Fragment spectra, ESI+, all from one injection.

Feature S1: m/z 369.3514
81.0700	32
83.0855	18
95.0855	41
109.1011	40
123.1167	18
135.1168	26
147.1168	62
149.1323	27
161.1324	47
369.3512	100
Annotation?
The ion is C27H45+. Estimated probability 1.00. Retention time: 8.4 min.
Peaks: 81.0700: C6H9+ | 83.0855: C6H11+ | 95.0855: C7H11+ | 109.1011: C8H13+ | 123.1167: C9H15+ | 135.1168: C10H15+ | 147.1168: C11H15+ | 149.1323: C11H17+ | 161.1324: C12H17+ | 369.3512: C27H45+ (precursor)

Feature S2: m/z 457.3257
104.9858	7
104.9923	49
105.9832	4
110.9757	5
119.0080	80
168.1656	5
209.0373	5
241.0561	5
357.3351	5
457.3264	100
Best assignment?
Unknown. Retention time: 9.8 min.

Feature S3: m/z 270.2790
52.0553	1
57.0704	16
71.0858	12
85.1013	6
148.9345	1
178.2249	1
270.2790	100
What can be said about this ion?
The ion is C17H36NO+. Estimated probability 1.00. Retention time: 8.3 min.
Peaks: 57.0704: C4H9+ | 71.0858: C5H11+ | 85.1013: C6H13+ | 270.2790: C17H36NO+ (precursor)

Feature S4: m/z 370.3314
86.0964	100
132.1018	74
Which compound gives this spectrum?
C22H44NO3+; most likely C22H43NO3 as [M+H]+. No structure assigned. Estimated probability 0.99. Retention time: 8.2 min.
Possible structures for C22H43NO3 [M+H]+ (probability): Leu-C16:0, CCCCCCCCCCCCCCCC(=O)NC(CC(C)C)C(=O)O, p=0.30 | N-Palmitoyl isoleucine, CCCCCCCCCCCCCCCC(=O)NC(C(=O)O)C(C)CC, p=0.09 | not listed, p=0.61
Peaks: 86.0964: C5H12N+ | 132.1018: C6H14NO2+

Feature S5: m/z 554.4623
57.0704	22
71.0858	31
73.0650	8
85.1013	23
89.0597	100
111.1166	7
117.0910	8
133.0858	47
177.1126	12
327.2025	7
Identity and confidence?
C29H64NO8+; most likely C29H60O8 as [M+NH4]+. No structure assigned. Estimated probability 0.95. Retention time: 8.3 min.
Possible structures for C29H60O8 [M+NH4]+ (probability): CCCCCCCCCCCCCCCOCCOCCOCCOCCOCCOCCOCCO, p=0.30 | not listed, p=0.70
Peaks: 57.0704: C4H9+ | 71.0858: C5H11+ | 73.0650: C4H9O+ | 85.1013: C6H13+ | 111.1166: C8H15+ | 117.0910: C6H13O2+

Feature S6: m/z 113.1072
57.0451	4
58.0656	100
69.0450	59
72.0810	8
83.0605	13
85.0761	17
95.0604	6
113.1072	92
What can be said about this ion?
C6H13N2+; most likely C6H12N2 as [M+H]+. No structure assigned. Estimated probability 0.81. Retention time: 11.7 min.
Possible structures for C6H13N2 [M]+ (probability): cyanomethyl-ethyl-dimethylazanium, CC[N+](C)(C)CC#N, p=0.15 | not listed, p=0.85
Peaks: 57.0451: C2H5N2+ | 58.0656: C3H8N+ | 69.0450: C3H5N2+ | 72.0810: C4H10N+ | 83.0605: C4H7N2+ | 85.0761: C4H9N2+ | 113.1072: C6H13N2+ (precursor)

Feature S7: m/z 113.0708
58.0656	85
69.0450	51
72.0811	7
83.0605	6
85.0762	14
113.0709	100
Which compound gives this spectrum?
The ion is C5H9N2O+. Estimated probability 1.00. Retention time: 11.7 min.
Peaks: 58.0656: C3H8N+ | 69.0450: C3H5N2+ | 83.0605: C4H7N2+ | 85.0762: C4H9N2+ | 113.0709: C5H9N2O+ (precursor)

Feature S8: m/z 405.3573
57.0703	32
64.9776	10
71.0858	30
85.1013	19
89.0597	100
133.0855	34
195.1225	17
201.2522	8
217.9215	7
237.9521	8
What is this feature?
C23H49O5+; most likely C23H48O5 as [M+H]+. No structure assigned. Likely class: Organooxygen compounds. Estimated probability 0.95. Retention time: 8.4 min.
Possible structures for C23H48O5 [M+H]+ (probability): 2-[2-[2-(2-pentadecoxyethoxy)ethoxy]ethoxy]ethanol, CCCCCCCCCCCCCCCOCCOCCOCCOCCO, p=0.30 | CC(C)CCCC(C)CCCC(C)CCOCCOCCOCCOCCO, p=0.04 | not listed, p=0.66
Peaks: 57.0703: C4H9+ | 71.0858: C5H11+ | 85.1013: C6H13+ | 195.1225: C8H19O5+

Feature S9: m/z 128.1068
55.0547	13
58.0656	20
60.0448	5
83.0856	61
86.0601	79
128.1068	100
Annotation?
The ion is C7H14NO+. Estimated probability 1.00. Retention time: 11.8 min.
Peaks: 55.0547: C4H7+ | 58.0656: C3H8N+ | 60.0448: C2H6NO+ | 83.0856: C6H11+ | 86.0601: C4H8NO+ | 128.1068: C7H14NO+ (precursor)

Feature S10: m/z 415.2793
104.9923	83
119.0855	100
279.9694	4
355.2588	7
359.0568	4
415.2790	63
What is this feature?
Not annotated. Retention time: 9.3 min.

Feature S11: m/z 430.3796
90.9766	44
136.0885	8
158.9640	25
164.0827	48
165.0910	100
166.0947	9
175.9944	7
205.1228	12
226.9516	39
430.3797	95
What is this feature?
Unassigned. Retention time: 10.1 min.

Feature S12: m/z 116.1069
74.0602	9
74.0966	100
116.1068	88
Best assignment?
The ion is C6H14NO+. Estimated probability 1.00. Retention time: 9.1 min.
Peaks: 74.0602: C3H8NO+ | 74.0966: C4H12N+ | 116.1068: C6H14NO+ (precursor)

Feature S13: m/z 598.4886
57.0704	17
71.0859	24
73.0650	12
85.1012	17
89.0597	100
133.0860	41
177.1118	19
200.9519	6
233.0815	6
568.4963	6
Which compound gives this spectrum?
C31H68NO9+; most likely C31H64O9 as [M+NH4]+. No structure assigned. Likely class: Organooxygen compounds. Estimated probability 0.96. Retention time: 8.3 min.
Possible structures for C31H64O9 [M+NH4]+ (probability): CCCCCCCCCCCCCCCOCCOCCOCCOCCOCCOCCOCCOCCO, p=0.30 | not listed, p=0.70
Peaks: 57.0704: C4H9+ | 71.0859: C5H11+ | 73.0650: C4H9O+ | 85.1012: C6H13+

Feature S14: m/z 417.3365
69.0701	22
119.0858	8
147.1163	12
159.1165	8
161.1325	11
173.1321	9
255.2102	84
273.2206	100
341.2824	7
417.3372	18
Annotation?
Putatively Tigogenin (C27H44O3, [M+H]+): CC1CCC2(OC1)OC1CC3C4CCC5CC(O)CCC5(C)C4CCC3(C)C1C2C. Retention time: 8.5 min.
Peaks: 69.0701: C5H9+ | 147.1163: C11H15+ | 159.1165: C12H15+ | 161.1325: C12H17+ | 173.1321: C13H17+ | 255.2102: C19H27+ | 273.2206: C19H29O+ | 417.3372: C27H45O3+ (precursor)

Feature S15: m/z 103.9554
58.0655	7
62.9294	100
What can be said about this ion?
Not annotated. Retention time: 8.9 min.

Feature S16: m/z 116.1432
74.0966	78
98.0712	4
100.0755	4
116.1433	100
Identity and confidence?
C7H18N+; most likely C7H17N as [M+H]+. No structure assigned. Estimated probability 0.96. Retention time: 11.8 min.
Peaks: 74.0966: C4H12N+ | 116.1433: C7H18N+ (precursor)

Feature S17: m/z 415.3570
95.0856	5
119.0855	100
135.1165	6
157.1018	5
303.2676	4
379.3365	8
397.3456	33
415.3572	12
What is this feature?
The ion is C28H47O2+. Estimated probability 1.00. Retention time: 8.7 min.
Possible structures for C28H46O2 [M+H]+ (probability): C=C1C(=CC=C2CCCC3(C)C2CCC3C(C)CCC(C)C(C)C)CC(O)CC1O, p=0.10 | CCC(CCCC1CCC2C3C(=O)C=C4CC(O)CCC4(C)C3CCC12C)C(C)C, p=0.06 | CC(CCCC(C)(C)C)C1CCC2C3C(=O)C=C4CC(O)CCC4(C)C3CCC12C, p=0.06 | 7-Ketocampesterol, CC(C)C(C)CCC(C)C1CCC2C3C(=O)C=C4CC(O)CCC4(C)C3CCC12C, p=0.03 | not listed, p=0.75
Peaks: 95.0856: C7H11+ | 119.0855: C9H11+ | 135.1165: C10H15+ | 157.1018: C12H13+ | 303.2676: C21H35O+ | 379.3365: C28H43+ | 397.3456: C28H45O+ | 415.3572: C28H47O2+ (precursor)

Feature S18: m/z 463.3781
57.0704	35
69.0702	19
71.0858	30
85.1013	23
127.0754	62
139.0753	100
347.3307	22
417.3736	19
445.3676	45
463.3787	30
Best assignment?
The ion is C29H51O4+. Estimated probability 0.98. Retention time: 9.2 min.
Peaks: 57.0704: C4H9+ | 69.0702: C5H9+ | 71.0858: C5H11+ | 85.1013: C6H13+ | 127.0754: C7H11O2+ | 139.0753: C8H11O2+ | 347.3307: C24H43O+ | 417.3736: C28H49O2+ | 445.3676: C29H49O3+ | 463.3787: C29H51O4+ (precursor)

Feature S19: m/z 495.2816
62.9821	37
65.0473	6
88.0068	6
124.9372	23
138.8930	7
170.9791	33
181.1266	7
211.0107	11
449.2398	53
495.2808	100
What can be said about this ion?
Unassigned. Retention time: 8.9 min.

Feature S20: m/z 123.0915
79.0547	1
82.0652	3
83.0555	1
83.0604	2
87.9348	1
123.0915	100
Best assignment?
The ion is C7H11N2+. Estimated probability 0.99. Retention time: 11.7 min.
Peaks: 79.0547: C6H7+ | 82.0652: C5H8N+ | 83.0604: C4H7N2+ | 123.0915: C7H11N2+ (precursor)

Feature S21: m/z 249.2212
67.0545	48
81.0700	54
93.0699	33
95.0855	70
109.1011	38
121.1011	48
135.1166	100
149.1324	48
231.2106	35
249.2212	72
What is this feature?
The ion is C17H29O+. Estimated probability 1.00. Retention time: 8.3 min.
Peaks: 67.0545: C5H7+ | 81.0700: C6H9+ | 93.0699: C7H9+ | 95.0855: C7H11+ | 109.1011: C8H13+ | 121.1011: C9H13+ | 135.1166: C10H15+ | 149.1324: C11H17+ | 231.2106: C17H27+ | 249.2212: C17H29O+ (precursor)

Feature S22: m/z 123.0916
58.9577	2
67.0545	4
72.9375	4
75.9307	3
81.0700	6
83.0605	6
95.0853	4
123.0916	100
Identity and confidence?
The ion is C7H11N2+. Estimated probability 0.97. Retention time: 9.3 min.
Peaks: 67.0545: C5H7+ | 81.0700: C6H9+ | 83.0605: C4H7N2+ | 123.0916: C7H11N2+ (precursor)

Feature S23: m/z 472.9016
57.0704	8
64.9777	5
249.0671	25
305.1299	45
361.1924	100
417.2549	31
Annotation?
Unassigned. Retention time: 9.1 min.

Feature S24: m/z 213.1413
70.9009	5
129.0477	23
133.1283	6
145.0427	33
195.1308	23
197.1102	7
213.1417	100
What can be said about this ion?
Not annotated. Retention time: 11.8 min.

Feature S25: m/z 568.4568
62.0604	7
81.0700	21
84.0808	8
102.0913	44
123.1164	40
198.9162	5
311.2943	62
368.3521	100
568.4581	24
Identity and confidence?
The ion is C33H62NO6+. Estimated probability 0.99. Retention time: 8.1 min.
Peaks: 62.0604: C2H8NO+ | 81.0700: C6H9+ | 84.0808: C5H10N+ | 102.0913: C5H12NO+ | 123.1164: C9H15+ | 311.2943: C20H39O2+ | 368.3521: C23H46NO2+ | 568.4581: C33H62NO6+ (precursor)

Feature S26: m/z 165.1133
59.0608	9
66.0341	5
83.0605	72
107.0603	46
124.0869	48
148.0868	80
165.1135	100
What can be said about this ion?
The ion is C8H13N4+. Estimated probability 1.00. Retention time: 11.8 min.
Peaks: 59.0608: C2H7N2+ | 66.0341: C4H4N+ | 83.0605: C4H7N2+ | 107.0603: C6H7N2+ | 124.0869: C6H10N3+ | 148.0868: C8H10N3+ | 165.1135: C8H13N4+ (precursor)

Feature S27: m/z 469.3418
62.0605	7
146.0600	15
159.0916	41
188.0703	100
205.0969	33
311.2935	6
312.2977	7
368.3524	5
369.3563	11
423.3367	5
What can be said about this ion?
C29H45N2O3+; most likely C29H44N2O3 as [M+H]+. No structure assigned. Estimated probability 0.97. Retention time: 8.1 min.
Peaks: 62.0605: C2H8NO+ | 146.0600: C9H8NO+ | 159.0916: C10H11N2+ | 188.0703: C11H10NO2+ | 205.0969: C11H13N2O2+ | 311.2935: C20H39O2+ | 423.3367: C28H43N2O+

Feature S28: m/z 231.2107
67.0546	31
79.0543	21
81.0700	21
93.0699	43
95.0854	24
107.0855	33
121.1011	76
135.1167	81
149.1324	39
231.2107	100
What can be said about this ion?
The ion is C17H27+. Estimated probability 1.00. Retention time: 8.3 min.
Peaks: 67.0546: C5H7+ | 79.0543: C6H7+ | 81.0700: C6H9+ | 93.0699: C7H9+ | 95.0854: C7H11+ | 107.0855: C8H11+ | 121.1011: C9H13+ | 135.1167: C10H15+ | 149.1324: C11H17+ | 231.2107: C17H27+ (precursor)

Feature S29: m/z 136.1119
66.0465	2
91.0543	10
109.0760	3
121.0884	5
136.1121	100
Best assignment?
The ion is C9H14N+. Estimated probability 1.00. Retention time: 11.8 min.
Peaks: 91.0543: C7H7+ | 121.0884: C8H11N+• | 136.1121: C9H14N+ (precursor)

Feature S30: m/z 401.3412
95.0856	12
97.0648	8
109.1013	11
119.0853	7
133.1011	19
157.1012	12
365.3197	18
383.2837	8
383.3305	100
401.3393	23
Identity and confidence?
The ion is C27H45O2+. Estimated probability 1.00. Retention time: 8.5 min.
Peaks: 95.0856: C7H11+ | 97.0648: C6H9O+ | 109.1013: C8H13+ | 119.0853: C9H11+ | 133.1011: C10H13+ | 157.1012: C12H13+ | 365.3197: C27H41+ | 383.3305: C27H43O+ | 401.3393: C27H45O2+ (precursor)

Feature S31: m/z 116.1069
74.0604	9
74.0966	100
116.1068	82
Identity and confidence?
The ion is C6H14NO+. Estimated probability 0.99. Retention time: 10.3 min.
Peaks: 74.0604: C3H8NO+ | 74.0966: C4H12N+ | 116.1068: C6H14NO+ (precursor)

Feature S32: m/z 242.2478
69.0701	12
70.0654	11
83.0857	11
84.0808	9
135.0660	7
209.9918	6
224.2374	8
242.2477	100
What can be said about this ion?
C15H32NO+; most likely C15H31NO as [M+H]+. No structure assigned. Estimated probability 0.83. Retention time: 8.3 min.
Peaks: 69.0701: C5H9+ | 70.0654: C4H8N+ | 83.0857: C6H11+ | 84.0808: C5H10N+ | 224.2374: C15H30N+ | 242.2477: C15H32NO+ (precursor)

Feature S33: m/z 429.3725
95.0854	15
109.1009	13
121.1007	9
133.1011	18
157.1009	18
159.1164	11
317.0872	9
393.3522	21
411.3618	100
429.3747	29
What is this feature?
C29H49O2+; most likely C29H48O2 as [M+H]+. No structure assigned. Estimated probability 0.73. Retention time: 8.9 min.
Possible structures for C29H48O2 [M+H]+ (probability): 6alpha-hydroxystigmast-4-en-3-one, CCC(CCC(C)C1CCC2C3CC(O)C4=CC(=O)CCC4(C)C3CCC12C)C(C)C, p=0.06 | CCC(CCC(C)C1CCC2C3C(=O)C=C4CC(O)CCC4(C)C3CCC12C)C(C)C, p=0.06 | not listed, p=0.88
Peaks: 95.0854: C7H11+ | 109.1009: C8H13+ | 121.1007: C9H13+ | 133.1011: C10H13+ | 157.1009: C12H13+ | 159.1164: C12H15+ | 393.3522: C29H45+ | 411.3618: C29H47O+ | 429.3747: C29H49O2+ (precursor)

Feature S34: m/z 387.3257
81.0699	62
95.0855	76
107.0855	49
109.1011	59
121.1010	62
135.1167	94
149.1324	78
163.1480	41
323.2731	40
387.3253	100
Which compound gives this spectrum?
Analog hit: Lithocholic acid | CC(CCC(=O)O)C1CCC2C3CCC4CC(O)CCC4(C)C3CCC12C | [M+H-H2O]+ | delta +28.0313 | +C2H4. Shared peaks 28, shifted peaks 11. Ion formula C26H43O2+. Retention time: 8.4 min.
Peaks: 81.0699: C6H9+ | 95.0855: C7H11+ | 107.0855: C8H11+ | 109.1011: C8H13+ | 121.1010: C9H13+ | 135.1167: C10H15+ | 149.1324: C11H17+ | 163.1480: C12H19+ | 323.2731: C24H35+ | 387.3253: C26H43O2+ (precursor)

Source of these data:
Source given for the study: environmental samples
Mass spectrometer: Q Exactive
This injection: method: C18 reversed-phase, positive mode, Q Exactive DDA
Data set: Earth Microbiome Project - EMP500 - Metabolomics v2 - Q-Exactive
